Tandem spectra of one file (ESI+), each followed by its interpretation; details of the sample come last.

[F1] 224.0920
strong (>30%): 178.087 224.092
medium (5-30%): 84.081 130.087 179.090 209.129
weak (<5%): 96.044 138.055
C11H14NO4+; most likely C11H13NO4 as [M+H]+. No structure assigned. Retention 0.3 min.
Ranked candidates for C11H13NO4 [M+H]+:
28% CC1(C(=O)O)NCCc2cc(O)c(O)cc21
8% CC1NC(C(=O)O)Cc2cc(O)c(O)cc21
3% Cc1c(O)c(O)c(C)c2c1CC(C(=O)O)N2
61% something else
Peaks:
224.092 = C11H14NO4+ precursor
178.087 = C10H12NO2+ (loss of CH2O2)
138.055 = C7H8NO2+ (loss of C4H6O2)
96.044 = C5H6NO+
84.081 = C5H10N+

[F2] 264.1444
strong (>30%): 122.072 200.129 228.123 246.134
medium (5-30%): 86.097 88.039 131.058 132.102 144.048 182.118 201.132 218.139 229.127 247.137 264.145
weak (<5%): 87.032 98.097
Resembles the [M+H]+ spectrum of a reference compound (CC(C)CC(NC(C=O)C(O)C(O)C(O)CO)C(=O)O, m/z 294.1547); the precursor differs by -CH2O. Likely C11H21NO6, observed as [M+H]+. Treat the relationship as a lead only. Retention 0.4 min.
Peaks:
264.145 = C11H22NO6+ precursor
246.134 = C11H20NO5+ (loss of H2O)
228.123 = C11H18NO4+ (loss of 2 H2O)
218.139 = C10H20NO4+ (loss of CH2O2)
200.129 = C10H18NO3+ (loss of CH2O2 + H2O)
182.118 = C10H16NO2+ (loss of CH6O4)
132.102 = C6H14NO2+
98.097 = C6H12N+
88.039 = C3H6NO2+
86.097 = C5H12N+

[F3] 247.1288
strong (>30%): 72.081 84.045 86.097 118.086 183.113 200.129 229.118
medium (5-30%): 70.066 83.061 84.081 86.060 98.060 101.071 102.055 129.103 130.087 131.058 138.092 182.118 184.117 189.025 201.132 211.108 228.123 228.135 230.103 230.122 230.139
C10H19N2O5+; most likely C10H18N2O5 as [M+H]+. No structure assigned. Likely class: Carboxylic acids and derivatives. Retention 0.4 min.
Ranked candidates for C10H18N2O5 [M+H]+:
49% H-glu-val-oh, CC(C)C(NC(=O)C(N)CCC(=O)O)C(=O)O
9% gamma-glutamylvaline, CC(C)C(NC(=O)CCC(N)C(=O)O)C(=O)O
42% something else
Peaks:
230.103 = C10H16NO5+ (loss of NH3)
229.118 = C10H17N2O4+ (loss of H2O)
211.108 = C10H15N2O3+ (loss of 2 H2O)
183.113 = C9H15N2O2+ (loss of CH2O2 + H2O)
138.092 = C8H12NO+
130.087 = C6H12NO2+
129.103 = C6H13N2O+
118.086 = C5H12NO2+
102.055 = C4H8NO2+
101.071 = C4H9N2O+
98.060 = C5H8NO+
86.097 = C5H12N+
86.060 = C4H8NO+
84.081 = C5H10N+
84.045 = C4H6NO+
83.061 = C4H7N2+
72.081 = C4H10N+
70.066 = C4H8N+

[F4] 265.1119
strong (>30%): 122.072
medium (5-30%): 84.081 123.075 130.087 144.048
Composition C12H17N4OS+; not identified further. Likely class: Diazines. Retention 0.3 min.
Peaks:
144.048 = C6H10NOS+
122.072 = C6H8N3+
84.081 = C5H10N+

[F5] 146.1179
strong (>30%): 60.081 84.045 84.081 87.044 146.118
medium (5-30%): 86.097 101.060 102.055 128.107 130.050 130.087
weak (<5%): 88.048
Composition C7H16NO2+; not identified further. Retention 0.3 min.
Peaks:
146.118 = C7H16NO2+ precursor
130.087 = C6H12NO2+ (loss of CH4)
128.107 = C7H14NO+ (loss of H2O)
102.055 = C4H8NO2+ (loss of C3H8)
101.060 = C5H9O2+ (loss of C2H7N)
87.044 = C4H7O2+ (loss of C3H9N)
86.097 = C5H12N+ (loss of C2H4O2)
84.081 = C5H10N+ (loss of C2H6O2)
84.045 = C4H6NO+ (loss of C3H10O)
60.081 = C3H10N+ (loss of C4H6O2)

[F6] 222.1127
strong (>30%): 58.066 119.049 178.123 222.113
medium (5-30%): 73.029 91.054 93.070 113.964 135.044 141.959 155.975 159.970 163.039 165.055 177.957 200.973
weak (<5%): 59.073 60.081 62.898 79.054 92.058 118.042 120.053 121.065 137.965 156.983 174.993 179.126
Composition C12H16NO3+; not identified further. Retention 0.1 min.
Peaks:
222.113 = C12H16NO3+ precursor
178.123 = C11H16NO+ (loss of CO2)
165.055 = C9H9O3+ (loss of C3H7N)
163.039 = C9H7O3+ (loss of C3H9N)
135.044 = C8H7O2+ (loss of C4H9NO)
121.065 = C8H9O+
119.049 = C8H7O+
93.070 = C7H9+
91.054 = C7H7+
79.054 = C6H7+
73.029 = C3H5O2+
60.081 = C3H10N+
58.066 = C3H8N+

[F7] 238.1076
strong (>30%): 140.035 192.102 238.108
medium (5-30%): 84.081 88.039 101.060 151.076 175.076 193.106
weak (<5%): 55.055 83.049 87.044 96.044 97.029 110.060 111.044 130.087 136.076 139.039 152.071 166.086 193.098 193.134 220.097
C12H16NO4+; most likely C12H15NO4 as [M+H]+. No structure assigned. Likely class: Tetrahydroisoquinolines. Retention 0.4 min.
Ranked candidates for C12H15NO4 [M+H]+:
5% CC1(C)NC(C(=O)O)Cc2cc(O)c(O)cc21
4% CCC1NC(C(=O)O)Cc2cc(O)c(O)cc21
3% Salsoline-1-carboxylate, COc1cc2c(cc1O)CCNC2(C)C(=O)O
88% something else
Peaks:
238.108 = C12H16NO4+ precursor
220.097 = C12H14NO3+ (loss of H2O)
192.102 = C11H14NO2+ (loss of CH2O2)
175.076 = C11H11O2+ (loss of CH5NO2)
166.086 = C9H12NO2+ (loss of C3H4O2)
152.071 = C8H10NO2+ (loss of C4H6O2)
151.076 = C9H11O2+ (loss of C3H5NO2)
140.035 = C6H6NO3+ (loss of C6H10O)
139.039 = C7H7O3+ (loss of C5H9NO)
136.076 = C8H10NO+
130.087 = C6H12NO2+
111.044 = C6H7O2+
110.060 = C6H8NO+
101.060 = C5H9O2+
97.029 = C5H5O2+
96.044 = C5H6NO+
88.039 = C3H6NO2+
87.044 = C4H7O2+
84.081 = C5H10N+
83.049 = C5H7O+
55.055 = C4H7+

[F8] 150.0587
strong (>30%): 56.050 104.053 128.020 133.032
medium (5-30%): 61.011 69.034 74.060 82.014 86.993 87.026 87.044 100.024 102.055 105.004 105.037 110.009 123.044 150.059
[M+H]+ of C5H11NO2S. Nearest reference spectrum Methionine, CSCCC(N)C(=O)O; the fit is partial, so an isomer is as likely. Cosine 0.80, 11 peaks. Retention 0.4 min.
Peaks:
150.059 = C5H12NO2S+ precursor
133.032 = C5H9O2S+ (loss of NH3)
105.037 = C4H9OS+ (loss of CH3NO)
104.053 = C4H10NS+ (loss of CH2O2)
102.055 = C4H8NO2+ (loss of CH4S)
87.026 = C4H7S+ (loss of CH5NO2)
74.060 = C3H8NO+ (loss of C2H4OS)
61.011 = C2H5S+ (loss of C3H7NO2)
56.050 = C3H6N+ (loss of C2H6O2S)

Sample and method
Organism or sample type: Homo sapiens
Acquired on: Q Exactive
Study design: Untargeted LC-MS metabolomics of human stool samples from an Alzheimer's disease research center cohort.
Run details: material: stool
Title: U19 Stanford ADRC Samples
Tags: metabolomics, stool samples
